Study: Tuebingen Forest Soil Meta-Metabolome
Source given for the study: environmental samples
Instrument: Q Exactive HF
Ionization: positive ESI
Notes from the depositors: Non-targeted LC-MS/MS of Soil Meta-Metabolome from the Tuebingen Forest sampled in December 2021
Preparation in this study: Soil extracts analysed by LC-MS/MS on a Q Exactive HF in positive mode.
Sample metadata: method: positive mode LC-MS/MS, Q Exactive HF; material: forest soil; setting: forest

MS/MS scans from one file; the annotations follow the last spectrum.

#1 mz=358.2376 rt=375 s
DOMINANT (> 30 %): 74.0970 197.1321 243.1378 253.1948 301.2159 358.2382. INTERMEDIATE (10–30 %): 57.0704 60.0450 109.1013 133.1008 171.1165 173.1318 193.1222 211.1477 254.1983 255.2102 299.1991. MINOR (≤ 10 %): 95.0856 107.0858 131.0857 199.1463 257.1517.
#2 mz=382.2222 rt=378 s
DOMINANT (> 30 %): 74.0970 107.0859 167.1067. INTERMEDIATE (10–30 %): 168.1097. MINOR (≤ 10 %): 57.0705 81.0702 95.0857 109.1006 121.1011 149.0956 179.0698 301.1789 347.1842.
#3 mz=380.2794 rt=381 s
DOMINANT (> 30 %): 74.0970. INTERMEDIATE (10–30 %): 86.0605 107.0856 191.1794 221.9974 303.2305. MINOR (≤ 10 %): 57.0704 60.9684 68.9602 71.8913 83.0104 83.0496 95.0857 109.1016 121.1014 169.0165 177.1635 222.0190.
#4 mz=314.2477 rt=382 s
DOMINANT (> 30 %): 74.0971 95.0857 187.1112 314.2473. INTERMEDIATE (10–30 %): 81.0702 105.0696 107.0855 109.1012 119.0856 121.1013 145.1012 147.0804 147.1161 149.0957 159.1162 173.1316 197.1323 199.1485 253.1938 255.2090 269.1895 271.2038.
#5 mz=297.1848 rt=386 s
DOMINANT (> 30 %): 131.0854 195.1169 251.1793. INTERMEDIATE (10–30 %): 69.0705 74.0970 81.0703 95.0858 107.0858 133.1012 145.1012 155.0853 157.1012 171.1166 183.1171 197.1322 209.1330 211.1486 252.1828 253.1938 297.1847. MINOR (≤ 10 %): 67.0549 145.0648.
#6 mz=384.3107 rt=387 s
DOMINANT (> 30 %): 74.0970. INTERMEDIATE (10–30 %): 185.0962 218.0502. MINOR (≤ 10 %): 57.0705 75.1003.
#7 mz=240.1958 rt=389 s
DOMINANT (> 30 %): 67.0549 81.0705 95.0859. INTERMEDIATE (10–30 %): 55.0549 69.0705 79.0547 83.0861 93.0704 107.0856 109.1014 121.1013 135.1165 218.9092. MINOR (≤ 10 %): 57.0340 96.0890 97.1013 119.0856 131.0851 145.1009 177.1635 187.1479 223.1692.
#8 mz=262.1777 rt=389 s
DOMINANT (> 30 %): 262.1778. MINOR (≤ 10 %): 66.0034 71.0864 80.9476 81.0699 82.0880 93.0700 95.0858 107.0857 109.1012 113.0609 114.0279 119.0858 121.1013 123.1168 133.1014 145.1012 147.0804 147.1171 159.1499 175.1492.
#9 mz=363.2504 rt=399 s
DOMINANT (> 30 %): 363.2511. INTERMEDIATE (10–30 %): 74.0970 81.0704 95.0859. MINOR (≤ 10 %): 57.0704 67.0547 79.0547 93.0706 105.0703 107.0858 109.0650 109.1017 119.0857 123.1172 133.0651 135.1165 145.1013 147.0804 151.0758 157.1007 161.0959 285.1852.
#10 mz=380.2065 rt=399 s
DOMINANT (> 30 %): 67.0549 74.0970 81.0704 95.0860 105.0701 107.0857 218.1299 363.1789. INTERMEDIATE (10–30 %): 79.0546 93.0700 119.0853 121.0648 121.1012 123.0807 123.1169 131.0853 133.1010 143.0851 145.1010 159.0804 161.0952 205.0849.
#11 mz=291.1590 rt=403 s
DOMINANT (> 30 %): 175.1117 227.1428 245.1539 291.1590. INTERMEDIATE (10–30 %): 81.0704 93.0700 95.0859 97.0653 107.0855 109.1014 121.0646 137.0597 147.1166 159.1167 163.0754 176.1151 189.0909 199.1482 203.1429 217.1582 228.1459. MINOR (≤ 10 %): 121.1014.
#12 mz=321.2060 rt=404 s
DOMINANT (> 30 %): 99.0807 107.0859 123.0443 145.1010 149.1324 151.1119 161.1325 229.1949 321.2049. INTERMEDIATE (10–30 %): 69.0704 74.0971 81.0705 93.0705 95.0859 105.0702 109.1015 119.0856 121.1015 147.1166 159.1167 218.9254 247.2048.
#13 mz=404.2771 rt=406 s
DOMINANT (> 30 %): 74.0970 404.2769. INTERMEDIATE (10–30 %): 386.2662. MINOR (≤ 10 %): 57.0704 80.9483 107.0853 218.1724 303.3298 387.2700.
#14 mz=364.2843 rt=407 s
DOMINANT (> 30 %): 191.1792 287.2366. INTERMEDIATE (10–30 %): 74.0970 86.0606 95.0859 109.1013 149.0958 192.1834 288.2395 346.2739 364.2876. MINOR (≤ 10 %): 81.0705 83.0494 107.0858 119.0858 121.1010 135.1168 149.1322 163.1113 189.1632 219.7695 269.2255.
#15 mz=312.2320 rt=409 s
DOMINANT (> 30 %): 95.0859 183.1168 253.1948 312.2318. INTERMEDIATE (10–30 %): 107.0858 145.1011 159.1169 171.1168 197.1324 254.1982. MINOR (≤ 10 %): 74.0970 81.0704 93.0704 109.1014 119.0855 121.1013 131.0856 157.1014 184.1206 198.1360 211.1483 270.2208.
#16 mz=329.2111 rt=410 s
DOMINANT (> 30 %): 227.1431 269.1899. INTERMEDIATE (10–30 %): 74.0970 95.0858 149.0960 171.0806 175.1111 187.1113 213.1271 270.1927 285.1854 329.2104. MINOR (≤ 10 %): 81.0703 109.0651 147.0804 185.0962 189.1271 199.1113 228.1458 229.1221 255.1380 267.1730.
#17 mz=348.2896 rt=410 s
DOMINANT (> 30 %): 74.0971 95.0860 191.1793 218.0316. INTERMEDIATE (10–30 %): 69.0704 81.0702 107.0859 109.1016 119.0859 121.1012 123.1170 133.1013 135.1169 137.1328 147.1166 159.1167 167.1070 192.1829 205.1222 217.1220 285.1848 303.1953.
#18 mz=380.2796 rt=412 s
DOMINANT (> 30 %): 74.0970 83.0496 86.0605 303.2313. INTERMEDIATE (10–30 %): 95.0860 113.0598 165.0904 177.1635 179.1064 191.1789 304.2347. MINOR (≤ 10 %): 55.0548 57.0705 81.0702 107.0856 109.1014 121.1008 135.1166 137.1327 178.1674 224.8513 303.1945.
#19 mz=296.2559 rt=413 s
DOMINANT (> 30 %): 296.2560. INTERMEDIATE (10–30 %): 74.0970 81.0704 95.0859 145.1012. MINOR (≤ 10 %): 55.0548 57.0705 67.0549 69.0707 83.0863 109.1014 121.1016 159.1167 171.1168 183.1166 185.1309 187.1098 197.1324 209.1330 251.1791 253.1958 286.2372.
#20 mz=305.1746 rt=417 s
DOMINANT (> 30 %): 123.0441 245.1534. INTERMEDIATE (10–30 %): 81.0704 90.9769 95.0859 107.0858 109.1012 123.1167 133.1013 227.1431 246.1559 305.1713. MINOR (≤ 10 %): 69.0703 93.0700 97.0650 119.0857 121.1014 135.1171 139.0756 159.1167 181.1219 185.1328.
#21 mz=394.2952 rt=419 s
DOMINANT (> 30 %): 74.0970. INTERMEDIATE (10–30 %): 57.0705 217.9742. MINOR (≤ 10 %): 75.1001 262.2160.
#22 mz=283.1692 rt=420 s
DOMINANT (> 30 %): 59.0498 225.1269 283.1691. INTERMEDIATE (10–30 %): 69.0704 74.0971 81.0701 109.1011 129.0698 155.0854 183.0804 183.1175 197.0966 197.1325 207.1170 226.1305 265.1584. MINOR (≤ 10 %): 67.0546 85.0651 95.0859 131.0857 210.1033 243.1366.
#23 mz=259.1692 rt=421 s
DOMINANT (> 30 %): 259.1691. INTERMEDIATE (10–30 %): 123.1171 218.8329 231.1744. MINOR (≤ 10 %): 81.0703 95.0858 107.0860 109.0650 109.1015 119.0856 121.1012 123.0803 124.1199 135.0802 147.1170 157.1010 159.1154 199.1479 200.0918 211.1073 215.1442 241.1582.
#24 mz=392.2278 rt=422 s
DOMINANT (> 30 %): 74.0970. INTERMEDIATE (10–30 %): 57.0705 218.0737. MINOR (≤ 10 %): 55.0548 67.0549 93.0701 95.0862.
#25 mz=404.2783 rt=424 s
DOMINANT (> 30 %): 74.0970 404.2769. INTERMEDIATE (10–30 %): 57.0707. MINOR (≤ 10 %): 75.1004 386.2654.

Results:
1 (358.2376): The ion is C22H32NO3+.
Peak formulas, by exact mass: m/z 358.2382 precursor; m/z 301.2159 C20H29O2+; m/z 255.2102 C19H27+; m/z 253.1948 C19H25+; m/z 243.1378 C16H19O2+; m/z 211.1477 C16H19+; m/z 197.1321 C15H17+; m/z 193.1222 C12H17O2+; m/z 173.1318 C13H17+; m/z 171.1165 C13H15+; m/z 131.0857 C10H11+; m/z 109.1013 C8H13+; m/z 107.0858 C8H11+; m/z 95.0856 C7H11+; m/z 74.0970 C4H12N+; m/z 60.0450 C2H6NO+; m/z 57.0704 C4H9+
2 (382.2222): The ion is C20H32NO6+.
Peak formulas, by exact mass: m/z 179.0698 C10H11O3+; m/z 167.1067 C10H15O2+; m/z 149.0956 C10H13O+; m/z 109.1006 C8H13+; m/z 107.0859 C8H11+; m/z 95.0857 C7H11+; m/z 81.0702 C6H9+; m/z 57.0705 C4H9+
3 (380.2794): The ion is C22H38NO4+.
Peak formulas, by exact mass: m/z 191.1794 C14H23+; m/z 177.1635 C13H21+; m/z 109.1016 C8H13+; m/z 107.0856 C8H11+; m/z 95.0857 C7H11+; m/z 83.0496 C5H7O+; m/z 57.0704 C4H9+
4 (314.2477): The ion is C21H32NO+.
Peak formulas, by exact mass: m/z 314.2473 precursor; m/z 269.1895 C19H25O+; m/z 199.1485 C15H19+; m/z 197.1323 C15H17+; m/z 187.1112 C13H15O+; m/z 159.1162 C12H15+; m/z 149.0957 C10H13O+; m/z 147.1161 C11H15+; m/z 147.0804 C10H11O+; m/z 145.1012 C11H13+; m/z 119.0856 C9H11+; m/z 109.1012 C8H13+; m/z 107.0855 C8H11+; m/z 105.0696 C8H9+; m/z 95.0857 C7H11+; m/z 81.0702 C6H9+; m/z 74.0971 C4H12N+
5 (297.1848): The ion is C20H25O2+.
Peak formulas, by exact mass: m/z 297.1847 precursor; m/z 251.1793 C19H23+; m/z 211.1486 C16H19+; m/z 209.1330 C16H17+; m/z 197.1322 C15H17+; m/z 195.1169 C15H15+; m/z 183.1171 C14H15+; m/z 171.1166 C13H15+; m/z 157.1012 C12H13+; m/z 155.0853 C12H11+; m/z 145.1012 C11H13+; m/z 145.0648 C10H9O+; m/z 131.0854 C10H11+; m/z 107.0858 C8H11+; m/z 95.0858 C7H11+; m/z 81.0703 C6H9+; m/z 69.0705 C5H9+; m/z 67.0549 C5H7+
6 (384.3107): Unassigned.
7 (240.1958): The ion is C14H26NO2+.
Peak formulas, by exact mass: m/z 223.1692 C14H23O2+; m/z 187.1479 C14H19+; m/z 177.1635 C13H21+; m/z 145.1009 C11H13+; m/z 131.0851 C10H11+; m/z 119.0856 C9H11+; m/z 109.1014 C8H13+; m/z 107.0856 C8H11+; m/z 97.1013 C7H13+; m/z 95.0859 C7H11+; m/z 93.0704 C7H9+; m/z 83.0861 C6H11+; m/z 81.0705 C6H9+; m/z 79.0547 C6H7+; m/z 69.0705 C5H9+; m/z 67.0549 C5H7+; m/z 57.0340 C3H5O+; m/z 55.0549 C4H7+
8 (262.1777): The ion is C14H25NNaO2+. Another ion of the same compound would help confirm this.
Peak formulas, by exact mass: m/z 262.1778 precursor; m/z 175.1492 C13H19+; m/z 147.1171 C11H15+; m/z 145.1012 C11H13+; m/z 123.1168 C9H15+; m/z 119.0858 C9H11+; m/z 109.1012 C8H13+; m/z 107.0857 C8H11+; m/z 95.0858 C7H11+; m/z 93.0700 C7H9+; m/z 81.0699 C6H9+; m/z 71.0864 C5H11+
9 (363.2504): C20H36NaO4+; most likely C20H36O4 as [M+Na]+. No structure assigned.
Peak formulas, by exact mass: m/z 363.2511 precursor; m/z 161.0959 C11H13O+; m/z 157.1007 C12H13+; m/z 151.0758 C9H11O2+; m/z 147.0804 C10H11O+; m/z 145.1013 C11H13+; m/z 133.0651 C9H9O+; m/z 123.1172 C9H15+; m/z 119.0857 C9H11+; m/z 109.1017 C8H13+; m/z 109.0650 C7H9O+; m/z 107.0858 C8H11+; m/z 105.0703 C8H9+; m/z 95.0859 C7H11+; m/z 93.0706 C7H9+; m/z 81.0704 C6H9+; m/z 79.0547 C6H7+; m/z 67.0547 C5H7+; m/z 57.0704 C4H9+
10 (380.2065): The ion is C20H30NO6+.
Peak formulas, by exact mass: m/z 218.1299 C14H18O2+•; m/z 159.0804 C11H11O+; m/z 145.1010 C11H13+; m/z 143.0851 C11H11+; m/z 131.0853 C10H11+; m/z 123.1169 C9H15+; m/z 123.0807 C8H11O+; m/z 121.0648 C8H9O+; m/z 119.0853 C9H11+; m/z 107.0857 C8H11+; m/z 105.0701 C8H9+; m/z 95.0860 C7H11+; m/z 93.0700 C7H9+; m/z 81.0704 C6H9+; m/z 79.0546 C6H7+; m/z 67.0549 C5H7+
11 (291.1590): The ion is C17H23O4+.
Peak formulas, by exact mass: m/z 291.1590 precursor; m/z 245.1539 C16H21O2+; m/z 227.1428 C16H19O+; m/z 217.1582 C15H21O+; m/z 203.1429 C14H19O+; m/z 199.1482 C15H19+; m/z 189.0909 C12H13O2+; m/z 175.1117 C12H15O+; m/z 163.0754 C10H11O2+; m/z 159.1167 C12H15+; m/z 147.1166 C11H15+; m/z 137.0597 C8H9O2+; m/z 121.0646 C8H9O+; m/z 109.1014 C8H13+; m/z 107.0855 C8H11+; m/z 97.0653 C6H9O+; m/z 95.0859 C7H11+; m/z 93.0700 C7H9+; m/z 81.0704 C6H9+
12 (321.2060): C19H29O4+; most likely C19H28O4 as [M+H]+. No structure assigned.
Peak formulas, by exact mass: m/z 321.2049 precursor; m/z 229.1949 C17H25+; m/z 161.1325 C12H17+; m/z 159.1167 C12H15+; m/z 151.1119 C10H15O+; m/z 149.1324 C11H17+; m/z 147.1166 C11H15+; m/z 145.1010 C11H13+; m/z 123.0443 C7H7O2+; m/z 119.0856 C9H11+; m/z 109.1015 C8H13+; m/z 107.0859 C8H11+; m/z 105.0702 C8H9+; m/z 99.0807 C6H11O+; m/z 95.0859 C7H11+; m/z 93.0705 C7H9+; m/z 81.0705 C6H9+; m/z 69.0704 C5H9+
13 (404.2771): The ion is C22H39NNaO4+. Another ion of the same compound would help confirm this.
Peak formulas, by exact mass: m/z 404.2769 precursor; m/z 386.2662 C22H37NNaO3+; m/z 107.0853 C8H11+; m/z 74.0970 C4H12N+; m/z 57.0704 C4H9+
14 (364.2843): The ion is C22H38NO3+.
Peak formulas, by exact mass: m/z 364.2876 precursor; m/z 346.2739 C22H36NO2+; m/z 287.2366 C20H31O+; m/z 191.1792 C14H23+; m/z 189.1632 C14H21+; m/z 163.1113 C11H15O+; m/z 149.1322 C11H17+; m/z 149.0958 C10H13O+; m/z 119.0858 C9H11+; m/z 109.1013 C8H13+; m/z 107.0858 C8H11+; m/z 95.0859 C7H11+; m/z 83.0494 C5H7O+; m/z 81.0705 C6H9+
15 (312.2320): The ion is C21H30NO+.
Peak formulas, by exact mass: m/z 312.2318 precursor; m/z 253.1948 C19H25+; m/z 211.1483 C16H19+; m/z 197.1324 C15H17+; m/z 183.1168 C14H15+; m/z 171.1168 C13H15+; m/z 159.1169 C12H15+; m/z 157.1014 C12H13+; m/z 145.1011 C11H13+; m/z 131.0856 C10H11+; m/z 119.0855 C9H11+; m/z 109.1014 C8H13+; m/z 107.0858 C8H11+; m/z 95.0859 C7H11+; m/z 93.0704 C7H9+; m/z 81.0704 C6H9+; m/z 74.0970 C4H12N+
16 (329.2111): The ion is C21H29O3+.
Peak formulas, by exact mass: m/z 329.2104 precursor; m/z 285.1854 C19H25O2+; m/z 269.1899 C19H25O+; m/z 255.1380 C17H19O2+; m/z 229.1221 C15H17O2+; m/z 227.1431 C16H19O+; m/z 213.1271 C15H17O+; m/z 199.1113 C14H15O+; m/z 189.1271 C13H17O+; m/z 187.1113 C13H15O+; m/z 185.0962 C13H13O+; m/z 175.1111 C12H15O+; m/z 171.0806 C12H11O+; m/z 149.0960 C10H13O+; m/z 147.0804 C10H11O+; m/z 109.0651 C7H9O+; m/z 95.0858 C7H11+; m/z 81.0703 C6H9+
17 (348.2896): The ion is C22H38NO2+.
Peak formulas, by exact mass: m/z 205.1222 C13H17O2+; m/z 191.1793 C14H23+; m/z 167.1070 C10H15O2+; m/z 159.1167 C12H15+; m/z 147.1166 C11H15+; m/z 137.1328 C10H17+; m/z 123.1170 C9H15+; m/z 119.0859 C9H11+; m/z 109.1016 C8H13+; m/z 107.0859 C8H11+; m/z 95.0860 C7H11+; m/z 81.0702 C6H9+; m/z 74.0971 C4H12N+; m/z 69.0704 C5H9+
18 (380.2796): The ion is C22H38NO4+.
Peak formulas, by exact mass: m/z 303.2313 C20H31O2+; m/z 191.1789 C14H23+; m/z 179.1064 C11H15O2+; m/z 177.1635 C13H21+; m/z 165.0904 C10H13O2+; m/z 137.1327 C10H17+; m/z 113.0598 C6H9O2+; m/z 109.1014 C8H13+; m/z 107.0856 C8H11+; m/z 95.0860 C7H11+; m/z 83.0496 C5H7O+; m/z 81.0702 C6H9+; m/z 57.0705 C4H9+; m/z 55.0548 C4H7+
19 (296.2559): The ion is C16H35NNaO2+. Another ion of the same compound would help confirm this.
Peak formulas, by exact mass: m/z 296.2560 precursor; m/z 109.1014 C8H13+; m/z 95.0859 C7H11+; m/z 83.0863 C6H11+; m/z 81.0704 C6H9+; m/z 74.0970 C4H12N+; m/z 69.0707 C5H9+; m/z 67.0549 C5H7+; m/z 57.0705 C4H9+; m/z 55.0548 C4H7+
20 (305.1746): The ion is C18H25O4+.
Peak formulas, by exact mass: m/z 245.1534 C16H21O2+; m/z 227.1431 C16H19O+; m/z 185.1328 C14H17+; m/z 181.1219 C11H17O2+; m/z 159.1167 C12H15+; m/z 139.0756 C8H11O2+; m/z 123.1167 C9H15+; m/z 123.0441 C7H7O2+; m/z 119.0857 C9H11+; m/z 109.1012 C8H13+; m/z 107.0858 C8H11+; m/z 97.0650 C6H9O+; m/z 95.0859 C7H11+; m/z 93.0700 C7H9+; m/z 81.0704 C6H9+; m/z 69.0703 C5H9+
21 (394.2952): The ion is C23H40NO4+.
Peak formulas, by exact mass: m/z 262.2160 C17H28NO+; m/z 74.0970 C4H12N+; m/z 57.0705 C4H9+
22 (283.1692): The ion is C19H23O2+.
Peak formulas, by exact mass: m/z 283.1691 precursor; m/z 265.1584 C19H21O+; m/z 225.1269 C16H17O+; m/z 207.1170 C16H15+; m/z 197.1325 C15H17+; m/z 197.0966 C14H13O+; m/z 183.1175 C14H15+; m/z 183.0804 C13H11O+; m/z 155.0854 C12H11+; m/z 131.0857 C10H11+; m/z 129.0698 C10H9+; m/z 109.1011 C8H13+; m/z 95.0859 C7H11+; m/z 85.0651 C5H9O+; m/z 81.0701 C6H9+; m/z 69.0704 C5H9+; m/z 67.0546 C5H7+; m/z 59.0498 C3H7O+
23 (259.1692): The ion is C17H23O2+.
Peak formulas, by exact mass: m/z 259.1691 precursor; m/z 241.1582 C17H21O+; m/z 231.1744 C16H23O+; m/z 215.1442 C15H19O+; m/z 199.1479 C15H19+; m/z 157.1010 C12H13+; m/z 147.1170 C11H15+; m/z 135.0802 C9H11O+; m/z 123.1171 C9H15+; m/z 123.0803 C8H11O+; m/z 119.0856 C9H11+; m/z 109.1015 C8H13+; m/z 109.0650 C7H9O+; m/z 107.0860 C8H11+; m/z 95.0858 C7H11+; m/z 81.0703 C6H9+
24 (392.2278): Unknown.
25 (404.2783): Not annotated.
